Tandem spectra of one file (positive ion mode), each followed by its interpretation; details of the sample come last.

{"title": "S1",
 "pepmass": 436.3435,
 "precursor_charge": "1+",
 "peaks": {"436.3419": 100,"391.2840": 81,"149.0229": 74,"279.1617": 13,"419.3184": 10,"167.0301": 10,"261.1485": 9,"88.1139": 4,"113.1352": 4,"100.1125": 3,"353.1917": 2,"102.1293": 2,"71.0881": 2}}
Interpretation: Ion C26H46NO4+, likely [M+NH4]+ of C26H42O4; structure open. Class: Benzene and substituted derivatives. Observed at 7.7 min.
Peak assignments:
149.0229: C8H5O3+
391.2840: C24H39O4+ loss of C2H7N
419.3184: C26H43O4+ loss of NH3
436.3419: C26H46NO4+ (precursor)

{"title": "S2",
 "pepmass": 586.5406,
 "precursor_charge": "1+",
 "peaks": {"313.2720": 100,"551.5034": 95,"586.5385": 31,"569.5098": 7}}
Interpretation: Lipid: DG 16:0_16:0 (C35H68O5, [M+NH4]+). The spectrum gives chain length, not branching or attachment site. Observed at 7.8 min.
Peak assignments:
313.2720: C19H37O3+
551.5034: C35H67O4+ loss of H2O + NH3
569.5098: C35H69O5+ loss of NH3
586.5385: C35H72NO5+ (precursor)

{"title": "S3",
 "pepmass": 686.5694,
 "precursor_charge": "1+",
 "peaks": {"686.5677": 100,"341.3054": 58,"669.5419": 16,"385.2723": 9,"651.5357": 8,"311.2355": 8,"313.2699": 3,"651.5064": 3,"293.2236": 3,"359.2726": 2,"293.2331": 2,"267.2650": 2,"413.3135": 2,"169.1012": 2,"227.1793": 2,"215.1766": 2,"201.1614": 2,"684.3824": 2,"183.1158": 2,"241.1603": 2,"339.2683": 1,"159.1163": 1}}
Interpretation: Level 3: DG 18:0_22:6 | C43H72O5 | [M+NH4]+. Observed at 7.8 min.
Peak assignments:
311.2355: C22H31O+
341.3054: C21H41O3+
359.2726: C27H35+
385.2723: C25H37O3+
651.5357: C43H71O4+ loss of H2O + NH3
669.5419: C43H73O5+ loss of NH3
686.5677: C43H76NO5+ (precursor)

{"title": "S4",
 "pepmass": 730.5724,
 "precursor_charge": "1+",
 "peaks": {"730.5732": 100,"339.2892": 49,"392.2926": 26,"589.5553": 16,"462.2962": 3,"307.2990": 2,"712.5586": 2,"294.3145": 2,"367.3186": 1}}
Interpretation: Ion C41H81NO7P+, likely [M+H]+ of C41H80NO7P; structure open. Class: Glycerophospholipids. Observed at 7.8 min.
Peak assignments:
294.3145: C20H40N+
307.2990: C21H39O+
339.2892: C21H39O3+
462.2962: C23H45NO6P+
589.5553: C39H73O3+ loss of C2H8NO4P
712.5586: C41H79NO6P+ loss of H2O
730.5732: C41H81NO7P+ (precursor)

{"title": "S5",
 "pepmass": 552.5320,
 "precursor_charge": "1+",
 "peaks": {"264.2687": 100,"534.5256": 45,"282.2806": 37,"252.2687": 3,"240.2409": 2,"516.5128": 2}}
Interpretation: Head-group and chain ions give ceramide: Cer 18:1;O2/17:0, C35H69NO3, [M+H]+. Observed at 7.8 min.
Peak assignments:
264.2687: C18H34N+
282.2806: C18H36NO+
534.5256: C35H68NO2+ loss of H2O

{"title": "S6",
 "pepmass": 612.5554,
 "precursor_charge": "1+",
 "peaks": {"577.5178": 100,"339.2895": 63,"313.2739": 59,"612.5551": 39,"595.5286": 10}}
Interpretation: Head-group and chain ions give diacylglycerol: DG 16:0_18:1, C37H70O5, [M+NH4]+. Observed at 7.9 min.
Peak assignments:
313.2739: C19H37O3+
339.2895: C21H39O3+
577.5178: C37H69O4+ loss of H2O + NH3
595.5286: C37H71O5+ loss of NH3
612.5551: C37H74NO5+ (precursor)

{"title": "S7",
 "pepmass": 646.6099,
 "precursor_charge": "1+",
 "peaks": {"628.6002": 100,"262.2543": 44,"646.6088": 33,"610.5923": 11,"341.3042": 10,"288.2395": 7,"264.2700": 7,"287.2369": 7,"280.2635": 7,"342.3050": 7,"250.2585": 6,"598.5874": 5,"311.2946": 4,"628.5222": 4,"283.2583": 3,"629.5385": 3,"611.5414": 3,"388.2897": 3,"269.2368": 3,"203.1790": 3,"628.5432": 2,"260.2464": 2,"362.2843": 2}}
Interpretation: Ion C42H80NO3+, likely [M+H]+ of C42H79NO3; structure open. Class: Sphingolipids. Observed at 8.0 min.
Peak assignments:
262.2543: C18H32N+
264.2700: C18H34N+
280.2635: C18H34NO+
287.2369: C20H31O+
341.3042: C21H41O3+
610.5923: C42H76NO+ loss of 2 H2O
628.6002: C42H78NO2+ loss of H2O
646.6088: C42H80NO3+ (precursor)

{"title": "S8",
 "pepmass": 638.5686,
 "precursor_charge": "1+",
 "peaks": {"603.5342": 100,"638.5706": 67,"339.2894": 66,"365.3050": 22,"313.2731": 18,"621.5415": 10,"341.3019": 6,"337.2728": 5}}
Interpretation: Lipid: DG 36:2 (C39H72O5, [M+NH4]+). Observed at 8.0 min.
Peak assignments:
313.2731: C19H37O3+
337.2728: C21H37O3+
339.2894: C21H39O3+
365.3050: C23H41O3+
603.5342: C39H71O4+ loss of H2O + NH3
621.5415: C39H73O5+ loss of NH3
638.5706: C39H76NO5+ (precursor)

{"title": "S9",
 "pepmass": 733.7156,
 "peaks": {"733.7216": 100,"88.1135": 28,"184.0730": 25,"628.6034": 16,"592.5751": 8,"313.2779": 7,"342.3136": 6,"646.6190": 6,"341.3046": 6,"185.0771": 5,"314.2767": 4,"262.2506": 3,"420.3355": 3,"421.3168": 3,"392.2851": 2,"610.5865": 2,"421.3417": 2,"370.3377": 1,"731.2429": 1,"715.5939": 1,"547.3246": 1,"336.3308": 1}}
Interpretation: Unassigned. Observed at 8.1 min.

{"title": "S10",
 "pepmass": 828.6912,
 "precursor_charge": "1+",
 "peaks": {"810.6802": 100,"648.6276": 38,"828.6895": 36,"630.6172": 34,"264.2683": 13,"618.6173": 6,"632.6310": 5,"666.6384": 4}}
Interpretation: Ion C48H94NO9+, likely [M+H]+ of C48H93NO9; structure open. Observed at 8.2 min.
Peak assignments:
264.2683: C18H34N+
618.6173: C41H80NO2+
630.6172: C42H80NO2+ loss of C6H14O7
632.6310: C42H82NO2+ loss of C6H12O7
648.6276: C42H82NO3+ loss of C6H12O6
810.6802: C48H92NO8+ loss of H2O
828.6895: C48H94NO9+ (precursor)

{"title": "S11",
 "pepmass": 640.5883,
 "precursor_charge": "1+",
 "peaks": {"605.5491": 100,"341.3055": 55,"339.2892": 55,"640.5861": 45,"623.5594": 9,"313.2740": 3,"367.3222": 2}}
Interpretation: [M+NH4]+ of DG 18:0_18:1, C39H74O5 (rule-based lipid annotation). Observed at 8.4 min.
Peak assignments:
339.2892: C21H39O3+
341.3055: C21H41O3+
605.5491: C39H73O4+ loss of H2O + NH3
623.5594: C39H75O5+ loss of NH3
640.5861: C39H78NO5+ (precursor)

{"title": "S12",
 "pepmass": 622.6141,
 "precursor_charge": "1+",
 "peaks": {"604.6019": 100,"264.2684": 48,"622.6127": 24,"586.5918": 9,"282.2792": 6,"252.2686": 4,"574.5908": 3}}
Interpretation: Fragments are those of a ceramide. Mass fits Cer 18:1;O2/22:0, C40H79NO3, as [M+H]+. Double-bond positions are not determined. Observed at 8.5 min.
Peak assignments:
252.2686: C17H34N+
264.2684: C18H34N+
282.2792: C18H36NO+
586.5918: C40H76NO+ loss of 2 H2O
604.6019: C40H78NO2+ loss of H2O
622.6127: C40H80NO3+ (precursor)

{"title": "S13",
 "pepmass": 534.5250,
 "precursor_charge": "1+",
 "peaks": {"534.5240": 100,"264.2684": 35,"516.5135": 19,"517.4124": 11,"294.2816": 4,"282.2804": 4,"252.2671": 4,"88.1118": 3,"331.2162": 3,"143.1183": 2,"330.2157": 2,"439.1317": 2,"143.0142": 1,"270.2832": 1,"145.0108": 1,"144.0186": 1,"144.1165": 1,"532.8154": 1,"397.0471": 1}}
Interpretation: Cer 18:1;O2/17:0, C35H69NO3, [M+H-H2O]+; ceramide by its class-specific fragments. Observed at 8.5 min.
Peak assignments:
88.1118: C5H14N+
252.2671: C17H34N+
264.2684: C18H34N+
282.2804: C18H36NO+
516.5135: C35H66NO+ loss of H2O
534.5240: C35H68NO2+ (precursor)

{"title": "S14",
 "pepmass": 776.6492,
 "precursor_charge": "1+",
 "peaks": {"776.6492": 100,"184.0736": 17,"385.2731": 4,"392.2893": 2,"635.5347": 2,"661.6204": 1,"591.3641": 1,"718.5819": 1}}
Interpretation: ether phosphatidylcholine; PC O-36:0; C44H90NO7P; [M+H]+. Observed at 8.7 min.
Peak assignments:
184.0736: C5H15NO4P+
392.2893: C24H40O4+•
635.5347: C36H76O6P+ loss of C8H15NO
776.6492: C44H91NO7P+ (precursor)

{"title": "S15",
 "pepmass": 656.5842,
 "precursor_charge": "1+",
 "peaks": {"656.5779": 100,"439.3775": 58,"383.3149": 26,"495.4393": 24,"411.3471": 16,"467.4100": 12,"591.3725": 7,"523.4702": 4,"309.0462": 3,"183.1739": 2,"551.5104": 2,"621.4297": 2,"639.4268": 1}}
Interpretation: Level 3: TG 36:0 | C39H74O6 | [M+NH4]+. Observed at 8.7 min.
Peak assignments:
183.1739: C12H23O+
383.3149: C23H43O4+
411.3471: C25H47O4+
439.3775: C27H51O4+
467.4100: C29H55O4+ loss of C10H23NO2
495.4393: C31H59O4+ loss of C8H19NO2
523.4702: C33H63O4+ loss of C6H15NO2
656.5779: C39H78NO6+ (precursor)

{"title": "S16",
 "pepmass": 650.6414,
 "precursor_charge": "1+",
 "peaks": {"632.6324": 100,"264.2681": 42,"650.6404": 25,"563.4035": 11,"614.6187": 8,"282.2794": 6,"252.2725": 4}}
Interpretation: [M+H]+ of Cer 18:1;O2/24:0, C42H83NO3 (rule-based lipid annotation). Observed at 8.9 min.
Peak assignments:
264.2681: C18H34N+
282.2794: C18H36NO+
632.6324: C42H82NO2+ loss of H2O
650.6404: C42H84NO3+ (precursor)

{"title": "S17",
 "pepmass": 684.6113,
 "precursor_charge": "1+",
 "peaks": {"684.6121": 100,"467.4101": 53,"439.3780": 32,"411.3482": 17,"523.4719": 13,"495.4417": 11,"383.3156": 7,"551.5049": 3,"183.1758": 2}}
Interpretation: [M+NH4]+ of TG 38:0, C41H78O6 (rule-based lipid annotation). Observed at 9.1 min.
Peak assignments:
383.3156: C23H43O4+
411.3482: C25H47O4+
439.3780: C27H51O4+
467.4101: C29H55O4+
495.4417: C31H59O4+ loss of C10H23NO2
523.4719: C33H63O4+ loss of C8H19NO2
551.5049: C35H67O4+ loss of C6H15NO2
684.6121: C41H82NO6+ (precursor)

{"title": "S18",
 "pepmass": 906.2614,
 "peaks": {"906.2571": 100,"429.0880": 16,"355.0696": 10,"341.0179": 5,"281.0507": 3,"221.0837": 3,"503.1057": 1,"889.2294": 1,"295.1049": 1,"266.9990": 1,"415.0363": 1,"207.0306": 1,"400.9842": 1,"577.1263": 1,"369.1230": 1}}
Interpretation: Unassigned. Observed at 9.3 min.

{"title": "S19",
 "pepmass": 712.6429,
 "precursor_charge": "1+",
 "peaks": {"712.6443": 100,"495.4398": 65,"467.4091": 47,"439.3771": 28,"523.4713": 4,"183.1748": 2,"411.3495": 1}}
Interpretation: Lipid: TG 40:0 (C43H82O6, [M+NH4]+). Observed at 9.4 min.
Peak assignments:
439.3771: C27H51O4+
467.4091: C29H55O4+
495.4398: C31H59O4+
523.4713: C33H63O4+ loss of C10H23NO2
712.6443: C43H86NO6+ (precursor)

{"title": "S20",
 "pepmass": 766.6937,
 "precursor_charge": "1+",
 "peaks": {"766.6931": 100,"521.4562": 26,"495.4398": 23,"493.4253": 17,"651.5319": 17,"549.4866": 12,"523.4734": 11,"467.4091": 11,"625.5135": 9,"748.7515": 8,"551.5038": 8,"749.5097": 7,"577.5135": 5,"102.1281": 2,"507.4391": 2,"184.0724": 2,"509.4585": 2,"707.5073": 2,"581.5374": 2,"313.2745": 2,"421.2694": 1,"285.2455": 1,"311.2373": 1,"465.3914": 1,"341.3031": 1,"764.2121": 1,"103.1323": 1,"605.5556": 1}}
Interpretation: [M+NH4]+ of TG 44:1, C47H88O6 (rule-based lipid annotation). Observed at 9.8 min.
Peak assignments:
102.1281: C6H16N+
313.2745: C19H37O3+
467.4091: C29H55O4+
493.4253: C31H57O4+
495.4398: C31H59O4+
507.4391: C32H59O4+
509.4585: C32H61O4+
521.4562: C33H61O4+
523.4734: C33H63O4+
549.4866: C35H65O4+
551.5038: C35H67O4+
766.6931: C47H92NO6+ (precursor)

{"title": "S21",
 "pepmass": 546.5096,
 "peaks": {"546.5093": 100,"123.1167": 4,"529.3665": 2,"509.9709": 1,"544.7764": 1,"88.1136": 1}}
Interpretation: Unknown. Observed at 9.9 min.

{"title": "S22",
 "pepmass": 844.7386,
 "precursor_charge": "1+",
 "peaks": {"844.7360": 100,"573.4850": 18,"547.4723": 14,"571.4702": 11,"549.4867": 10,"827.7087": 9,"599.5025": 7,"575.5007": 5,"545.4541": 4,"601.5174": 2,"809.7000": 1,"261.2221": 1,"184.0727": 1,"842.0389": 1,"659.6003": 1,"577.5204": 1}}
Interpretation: Level 3: TG 50:4 | C53H94O6 | [M+NH4]+. Observed at 10.0 min.
Peak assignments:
261.2221: C18H29O+
545.4541: C35H61O4+
547.4723: C35H63O4+
549.4867: C35H65O4+
571.4702: C37H63O4+
573.4850: C37H65O4+
575.5007: C37H67O4+
599.5025: C39H67O4+
601.5174: C39H69O4+
659.6003: C43H79O4+ loss of C10H19NO2
809.7000: C53H93O5+ loss of H2O + NH3
827.7087: C53H95O6+ loss of NH3
844.7360: C53H98NO6+ (precursor)

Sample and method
Run details: run type: pooled QC
Study: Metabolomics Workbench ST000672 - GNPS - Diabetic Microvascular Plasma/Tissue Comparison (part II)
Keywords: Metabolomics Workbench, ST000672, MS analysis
